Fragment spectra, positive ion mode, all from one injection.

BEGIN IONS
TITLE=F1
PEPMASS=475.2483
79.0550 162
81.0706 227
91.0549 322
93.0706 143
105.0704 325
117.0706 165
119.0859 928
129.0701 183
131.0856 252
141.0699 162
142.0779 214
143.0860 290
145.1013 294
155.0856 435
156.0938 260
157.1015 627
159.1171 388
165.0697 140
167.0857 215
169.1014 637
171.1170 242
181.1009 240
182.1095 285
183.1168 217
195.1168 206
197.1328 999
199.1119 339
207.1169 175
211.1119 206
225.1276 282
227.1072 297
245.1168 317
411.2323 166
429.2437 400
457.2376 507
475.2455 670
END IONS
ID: No annotation. Energy setting: 27.5.

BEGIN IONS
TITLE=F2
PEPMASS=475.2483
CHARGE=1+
79.0551 209 C6H7+
81.0707 300 C6H9+
91.0549 363 C7H7+
105.0704 547 C8H9+
117.0703 271 C9H9+
119.0859 232 C9H11+
128.0624 207 C10H8+•
129.0701 391 C10H9+
131.0858 385 C10H11+
141.0700 257 C11H9+
142.0779 342 C11H10+•
143.0858 577 C11H11+
145.1014 278 C11H13+
155.0857 685 C12H11+
157.1014 688 C12H13+
159.1171 472 C12H15+
167.0859 302 C13H11+
169.1014 520 C13H13+
171.0808 204 C12H11O+
171.1169 298 C13H15+
181.1015 259 C14H13+
182.1093 282 C14H14+•
183.1170 279 C14H15+
185.1326 276 C14H17+
195.1171 240 C15H15+
197.1328 999 C15H17+
199.1120 431 C14H15O+
207.1172 239 C16H15+
225.1276 265 C16H17O+
227.1069 418 C15H15O2+
245.1172 332 C15H17O3+
313.1069 240 C18H17O5+
413.2481 275 C29H33O2+ (loss of CH2O3)
429.2428 785 C29H33O3+ (loss of CH2O2)
457.2383 447 C30H33O4+ (loss of H2O)
475.2480 450 C30H35O5+ precursor
END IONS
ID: The ion is C30H35O5+. Energy setting: 27.5.

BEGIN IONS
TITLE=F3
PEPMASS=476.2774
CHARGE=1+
53.0393 20
55.0552 69 C4H7+
57.0344 65 C3H5O+
67.0551 274 C5H7+
69.0707 68 C5H9+
79.0550 137 C6H7+
81.0706 235 C6H9+
83.0861 27
91.0548 86 C7H7+
93.0705 170 C7H9+
95.0861 187 C7H11+
105.0703 42 C8H9+
107.0861 66 C8H11+
109.1017 67 C8H13+
119.0860 37
121.1018 52 C9H13+
131.0858 25
133.1013 21
135.1167 26
304.2641 39
335.2581 999 C21H35O3+
336.2622 23
END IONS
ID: [M+H]+ of LPE 18:3, C23H42NO7P (rule-based lipid annotation). Energy setting: 27.5.

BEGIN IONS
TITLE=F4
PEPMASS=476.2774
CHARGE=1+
55.0552 89 C4H7+
57.0343 42 C3H5O+
62.0609 326 C2H8NO+
67.0551 358 C5H7+
69.0707 110 C5H9+
74.0968 30
79.0550 197 C6H7+
81.0706 289 C6H9+
83.0499 24
83.0862 40 C6H11+
91.0549 115 C7H7+
93.0705 215 C7H9+
95.0497 34
95.0862 250 C7H11+
98.0606 53 C5H8NO+
98.9847 98 H4O4P+
105.0702 65 C8H9+
107.0859 118 C8H11+
109.1014 57 C8H13+
119.0857 85 C9H11+
121.1016 96 C9H13+
123.1171 26
131.0860 33
133.1011 61 C10H13+
135.1168 57 C10H15+
145.1014 49 C11H13+
149.1329 26
155.0108 30
157.1012 40 C12H13+
159.1164 30
161.1323 26
216.0637 50 C5H15NO6P+
261.2208 61
304.2635 480 C20H34NO+
335.2580 999 C21H35O3+
458.2623 25
END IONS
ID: lysophosphatidylethanolamine; LPE 18:3; C23H42NO7P; [M+H]+. Energy setting: 27.5.

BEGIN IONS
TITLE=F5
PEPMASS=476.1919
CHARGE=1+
179.0857 29
191.0857 129 C15H11+
194.0729 41
195.0806 21
205.0653 45 C15H9O+
207.0805 64 C15H11O+
208.0879 29
209.0963 61 C15H13O+
219.0805 97 C16H11O+
222.0677 133 C15H10O2+•
223.0752 34
225.0909 32
233.0597 39
235.0756 22
236.0836 31
237.0912 176 C16H13O2+
239.0705 22
247.0755 43 C17H11O2+
250.0625 35
251.0706 20
253.0860 25
265.0862 576 C17H13O3+
266.0924 23
267.0657 47 C16H11O4+
267.1017 77 C17H15O3+
270.0880 27
282.0886 221 C17H14O4+•
297.1123 999 C18H17O4+
298.1150 29
314.1389 283 C18H20NO4+
476.1914 56 C24H30NO9+ precursor
END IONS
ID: Best ion formula, uncertain: C24H30NO9+. Energy setting: 27.5.

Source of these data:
Source given for the study: Laurus nobilis
Acquired on: Q Exactive
Dataset: Reference metabolome of Laurus nobilis, several tissues, redundant spectra removed
